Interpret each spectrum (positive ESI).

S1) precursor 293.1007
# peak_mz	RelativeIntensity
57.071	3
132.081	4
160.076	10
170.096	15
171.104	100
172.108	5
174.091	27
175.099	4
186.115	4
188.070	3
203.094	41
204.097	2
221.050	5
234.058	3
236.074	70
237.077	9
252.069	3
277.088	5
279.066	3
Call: No annotation. Observed at 1487 s.

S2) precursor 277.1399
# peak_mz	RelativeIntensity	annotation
57.071	55	C4H9+
59.991	25	CH2NS+
72.045	3
116.053	100	C5H10NS+
117.057	3
171.104	2
172.115	58	C9H18NS+
173.119	3
236.074	4
Call: Likely formula C12H24N2OS2 ([M+H]+, ion C12H25N2OS2+). Observed at 1487 s.
Chance of each structure for C12H24N2OS2 [M+H]+: CCCCN(CCCC)C(=S)SC(=O)N(C)C (in silico), p=0.10; not listed, p=0.90

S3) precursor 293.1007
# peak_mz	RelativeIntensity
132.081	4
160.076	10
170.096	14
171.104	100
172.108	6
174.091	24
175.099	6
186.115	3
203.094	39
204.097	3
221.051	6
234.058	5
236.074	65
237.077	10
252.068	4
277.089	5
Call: Unassigned. Observed at 1487 s.

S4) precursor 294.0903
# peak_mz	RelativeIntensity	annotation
132.081	3
160.076	10	C10H10NO+
170.096	15
171.104	100
172.108	8
174.091	24
175.098	5
188.070	2
203.094	37
204.097	4
221.050	3
234.058	5	C12H12NO2S+
236.074	38
237.077	7
238.071	3
252.069	3
279.067	2
292.111	17
294.090	42	C13H16N3O3S+ precursor
Call: Likely formula C13H15N3O3S ([M+H]+, ion C13H16N3O3S+). Observed at 1487 s.
Chance of each structure for C13H15N3O3S [M+H]+: CN(C)c1cccc2c(S(=O)(=O)NNC=O)cccc12 (in silico), p=0.13; not listed, p=0.87

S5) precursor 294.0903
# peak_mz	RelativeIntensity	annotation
132.081	4	C9H10N+
160.076	9	C10H10NO+
170.096	17
171.104	100
172.108	10
174.091	25
175.098	5
188.071	3
203.094	40
204.097	4
221.049	3
234.058	4
236.074	39
237.077	7
238.070	2
252.069	2
279.066	2
292.111	16
294.090	43	C13H16N3O3S+ precursor
Call: Likely formula C13H15N3O3S ([M+H]+, ion C13H16N3O3S+). Observed at 1487 s.
Chance of each structure for C13H15N3O3S [M+H]+: CN(C)c1cccc2c(S(=O)(=O)NNC=O)cccc12 (in silico), p=0.13; not listed, p=0.87

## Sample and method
Source given for the study: environmental samples
Method: carbonyl derivatization
Material: fracking fluid
Data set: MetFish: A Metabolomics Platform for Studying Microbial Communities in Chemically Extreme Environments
